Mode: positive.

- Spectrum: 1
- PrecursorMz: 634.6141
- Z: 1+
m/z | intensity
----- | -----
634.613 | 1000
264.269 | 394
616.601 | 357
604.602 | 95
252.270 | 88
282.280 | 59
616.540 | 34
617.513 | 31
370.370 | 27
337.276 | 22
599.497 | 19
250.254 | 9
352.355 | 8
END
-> Main product ions: 616.601 C41H78NO2+, 604.602 C40H78NO2+, 370.370 C23H48NO2+, 282.280 C18H36NO+, 264.269 C18H34N+, 252.270 C17H34N+. Fragments are those of a ceramide. Mass fits Cer 18:1;O2/23:1, C41H79NO3, as [M+H]+. tR 8.0 min.

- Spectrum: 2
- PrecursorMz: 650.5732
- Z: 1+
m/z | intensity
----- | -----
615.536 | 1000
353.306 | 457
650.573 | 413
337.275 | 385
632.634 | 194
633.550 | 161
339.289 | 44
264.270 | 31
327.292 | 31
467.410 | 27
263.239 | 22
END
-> Peaks explained: 633.550 C40H73O5+, 615.536 C40H71O4+, 353.306 C22H41O3+, 337.275 C21H37O3+. Fragments are those of a diacylglycerol. Mass fits DG 18:2_19:1, C40H72O5, as [M+NH4]+. tR 8.0 min.

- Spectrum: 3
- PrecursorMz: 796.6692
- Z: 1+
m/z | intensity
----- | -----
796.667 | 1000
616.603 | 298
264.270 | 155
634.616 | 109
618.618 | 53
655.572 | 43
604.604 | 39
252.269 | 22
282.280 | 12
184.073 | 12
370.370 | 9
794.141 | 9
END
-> Assigned ions: 616.603 C41H78NO2+, 264.270 C18H34N+. [M+H]+ of HexCer 18:1;O2/23:1, C47H89NO8 (rule-based lipid annotation). tR 8.0 min.

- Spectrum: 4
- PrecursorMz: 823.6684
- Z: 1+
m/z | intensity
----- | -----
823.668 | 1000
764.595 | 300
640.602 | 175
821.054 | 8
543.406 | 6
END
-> [M+Na]+ of SM 41:1;O2, C46H93N2O6P. tR 8.0 min.

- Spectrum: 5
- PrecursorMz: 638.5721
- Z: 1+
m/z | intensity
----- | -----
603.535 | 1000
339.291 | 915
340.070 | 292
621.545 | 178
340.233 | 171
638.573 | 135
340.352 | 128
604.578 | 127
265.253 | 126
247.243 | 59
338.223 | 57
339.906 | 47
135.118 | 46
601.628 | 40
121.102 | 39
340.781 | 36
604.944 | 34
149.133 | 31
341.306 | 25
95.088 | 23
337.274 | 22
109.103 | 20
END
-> Peaks explained: 621.545 C39H73O5+, 603.535 C39H71O4+, 339.291 C21H39O3+. Fragments are those of a diacylglycerol. Mass fits DG 18:1_18:1, C39H72O5, as [M+NH4]+. tR 8.0 min.

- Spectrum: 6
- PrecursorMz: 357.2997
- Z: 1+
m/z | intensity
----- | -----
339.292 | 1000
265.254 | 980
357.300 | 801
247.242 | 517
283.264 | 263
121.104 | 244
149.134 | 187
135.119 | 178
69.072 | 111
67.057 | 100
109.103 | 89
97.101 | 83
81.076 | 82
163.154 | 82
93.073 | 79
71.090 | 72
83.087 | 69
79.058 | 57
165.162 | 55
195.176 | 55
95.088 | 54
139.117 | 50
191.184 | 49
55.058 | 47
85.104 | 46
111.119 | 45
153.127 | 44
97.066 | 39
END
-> Losses: H2O (water) to 339.292. C21H40O4, seen as [M+H]+: MG 18:1. (monoacylglycerol). tR 8.1 min.

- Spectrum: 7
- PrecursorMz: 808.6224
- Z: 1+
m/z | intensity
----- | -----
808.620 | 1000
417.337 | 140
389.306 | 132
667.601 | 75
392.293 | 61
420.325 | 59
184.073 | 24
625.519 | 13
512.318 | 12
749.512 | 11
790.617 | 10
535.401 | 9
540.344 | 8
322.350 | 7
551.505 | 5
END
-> Assigned ions: 417.337 C27H45O3+, 389.306 C25H41O3+. Ion formula C47H87NO7P+; adduct and structure open. Class: Glycerophospholipids. tR 8.1 min.

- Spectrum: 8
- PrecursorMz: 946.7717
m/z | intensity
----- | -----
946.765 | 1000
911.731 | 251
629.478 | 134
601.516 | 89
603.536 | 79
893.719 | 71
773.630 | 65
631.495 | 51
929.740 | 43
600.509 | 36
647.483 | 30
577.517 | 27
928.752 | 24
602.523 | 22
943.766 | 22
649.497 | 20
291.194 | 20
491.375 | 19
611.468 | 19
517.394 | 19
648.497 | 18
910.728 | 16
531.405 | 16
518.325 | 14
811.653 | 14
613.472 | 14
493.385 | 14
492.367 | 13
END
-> No confident match or formula. tR 8.1 min.

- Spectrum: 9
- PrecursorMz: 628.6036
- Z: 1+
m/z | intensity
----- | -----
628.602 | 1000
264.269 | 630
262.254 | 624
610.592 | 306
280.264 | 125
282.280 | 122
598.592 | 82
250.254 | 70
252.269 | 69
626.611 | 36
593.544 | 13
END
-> Fragments: 610.592 C42H76NO+, 264.269 C18H34N+, 262.254 C18H32N+. Ion formula C42H78NO2+; adduct and structure open. Class: Sphingolipids. tR 8.1 min.

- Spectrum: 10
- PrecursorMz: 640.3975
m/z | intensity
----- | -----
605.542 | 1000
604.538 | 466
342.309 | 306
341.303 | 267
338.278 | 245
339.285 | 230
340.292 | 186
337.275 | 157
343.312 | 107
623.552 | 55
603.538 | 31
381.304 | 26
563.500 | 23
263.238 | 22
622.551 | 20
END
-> Unknown. tR 8.1 min.

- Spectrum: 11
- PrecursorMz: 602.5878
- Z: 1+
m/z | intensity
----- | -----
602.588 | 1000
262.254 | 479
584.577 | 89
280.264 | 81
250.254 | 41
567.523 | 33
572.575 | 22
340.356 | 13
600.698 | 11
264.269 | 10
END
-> Ion formula C40H76NO2+; adduct and structure open. Class: Fatty Acyls. tR 8.1 min.

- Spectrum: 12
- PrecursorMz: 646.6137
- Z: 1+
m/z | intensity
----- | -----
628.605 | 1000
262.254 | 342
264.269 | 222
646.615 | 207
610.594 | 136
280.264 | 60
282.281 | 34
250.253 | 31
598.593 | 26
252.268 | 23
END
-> Peaks explained: 628.605 C42H78NO2+, 610.594 C42H76NO+, 280.264 C18H34NO+, 264.269 C18H34N+, 262.254 C18H32N+. C42H80NO3+; most likely C42H79NO3 as [M+H]+. No structure assigned. Class: Sphingolipids. tR 8.1 min.

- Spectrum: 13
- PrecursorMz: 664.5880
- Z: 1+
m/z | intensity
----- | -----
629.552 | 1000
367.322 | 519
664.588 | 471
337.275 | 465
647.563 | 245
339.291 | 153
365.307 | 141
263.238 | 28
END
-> Main product ions: 647.563 C41H75O5+, 629.552 C41H73O4+, 367.322 C23H43O3+, 337.275 C21H37O3+. DG 18:2_20:1, C41H74O5, [M+NH4]+; diacylglycerol by its class-specific fragments. tR 8.2 min.

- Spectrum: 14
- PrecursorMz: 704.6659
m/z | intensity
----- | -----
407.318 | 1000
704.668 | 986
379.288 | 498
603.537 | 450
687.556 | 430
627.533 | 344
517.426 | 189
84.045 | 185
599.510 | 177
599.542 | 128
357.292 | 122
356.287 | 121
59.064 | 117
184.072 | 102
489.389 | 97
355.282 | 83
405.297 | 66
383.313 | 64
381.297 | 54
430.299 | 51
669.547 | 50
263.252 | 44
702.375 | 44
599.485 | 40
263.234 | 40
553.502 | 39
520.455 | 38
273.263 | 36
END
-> No annotation. tR 8.2 min.

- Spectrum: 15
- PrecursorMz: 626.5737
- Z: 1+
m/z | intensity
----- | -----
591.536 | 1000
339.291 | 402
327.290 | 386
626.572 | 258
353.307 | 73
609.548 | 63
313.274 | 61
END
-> Peaks explained: 609.548 C38H73O5+, 591.536 C38H71O4+, 353.307 C22H41O3+, 339.291 C21H39O3+, 327.290 C20H39O3+, 313.274 C19H37O3+. Head-group and chain ions give diacylglycerol: DG 17:0_18:1, C38H72O5, [M+NH4]+. Chain lengths come from the fragments; sn-positions and double-bond positions are open. tR 8.2 min.

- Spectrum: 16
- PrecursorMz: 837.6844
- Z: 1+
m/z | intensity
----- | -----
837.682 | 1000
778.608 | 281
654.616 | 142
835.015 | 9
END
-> [M+Na]+ of SM 42:1;O2, C47H95N2O6P. tR 8.2 min.

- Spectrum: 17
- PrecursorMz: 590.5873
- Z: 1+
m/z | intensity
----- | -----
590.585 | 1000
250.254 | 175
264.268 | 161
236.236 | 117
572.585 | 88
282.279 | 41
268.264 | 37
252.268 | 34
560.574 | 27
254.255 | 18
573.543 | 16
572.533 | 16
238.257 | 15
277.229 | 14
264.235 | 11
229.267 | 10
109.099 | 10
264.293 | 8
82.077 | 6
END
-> Peaks explained: 282.279 C18H36NO+, 264.268 C18H34N+, 250.254 C17H32N+, 236.236 C16H30N+. [M+H-H2O]+ of Cer 39:1;O2, C39H77NO3 (rule-based lipid annotation). Only the total of carbons and double bonds is known. tR 8.3 min.

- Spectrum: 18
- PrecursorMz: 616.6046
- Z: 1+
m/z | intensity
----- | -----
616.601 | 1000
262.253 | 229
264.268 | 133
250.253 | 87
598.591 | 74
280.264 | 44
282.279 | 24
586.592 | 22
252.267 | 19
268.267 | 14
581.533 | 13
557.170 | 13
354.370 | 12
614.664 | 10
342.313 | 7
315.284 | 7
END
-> Fragments: 598.591 C41H76NO+, 264.268 C18H34N+, 262.253 C18H32N+, 250.253 C17H32N+. Ion formula C41H78NO2+; adduct and structure open. Class: Fatty Acyls. tR 8.3 min.

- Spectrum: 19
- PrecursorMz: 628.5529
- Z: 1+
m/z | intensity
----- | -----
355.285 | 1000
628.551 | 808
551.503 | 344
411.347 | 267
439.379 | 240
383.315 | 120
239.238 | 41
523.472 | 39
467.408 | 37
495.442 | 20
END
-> Fragment formulas: 551.503 C35H67O4+, 439.379 C27H51O4+, 411.347 C25H47O4+, 355.285 C21H39O4+. [M+NH4]+ of TG 34:0, C37H70O6 (rule-based lipid annotation). tR 8.3 min.

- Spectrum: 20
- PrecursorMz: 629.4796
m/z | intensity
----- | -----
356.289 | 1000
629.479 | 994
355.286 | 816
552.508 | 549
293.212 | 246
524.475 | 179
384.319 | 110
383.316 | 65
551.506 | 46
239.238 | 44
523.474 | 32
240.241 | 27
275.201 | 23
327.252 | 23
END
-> Unknown. tR 8.3 min.

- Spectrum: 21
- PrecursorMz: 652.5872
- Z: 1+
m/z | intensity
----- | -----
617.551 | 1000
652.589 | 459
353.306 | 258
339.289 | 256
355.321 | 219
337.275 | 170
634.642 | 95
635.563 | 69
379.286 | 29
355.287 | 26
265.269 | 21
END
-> Fragment formulas: 617.551 C40H73O4+, 355.321 C22H43O3+, 353.306 C22H41O3+, 339.289 C21H39O3+. [M+NH4]+ of DG 37:2, C40H74O5 (rule-based lipid annotation). tR 8.3 min.

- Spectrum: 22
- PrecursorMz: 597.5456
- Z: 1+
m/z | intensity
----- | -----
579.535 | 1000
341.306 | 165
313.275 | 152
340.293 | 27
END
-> Peaks explained: 579.535 C37H71O4+, 341.306 C21H41O3+, 313.275 C19H37O3+. C37H73O5+; most likely C37H72O5 as [M+H]+. No structure assigned. Class: Glycerolipids. tR 8.4 min.

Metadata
Organism listed for the study: Homo sapiens/Rattus norvegicus
Run details: method: QTOF positive mode
Study: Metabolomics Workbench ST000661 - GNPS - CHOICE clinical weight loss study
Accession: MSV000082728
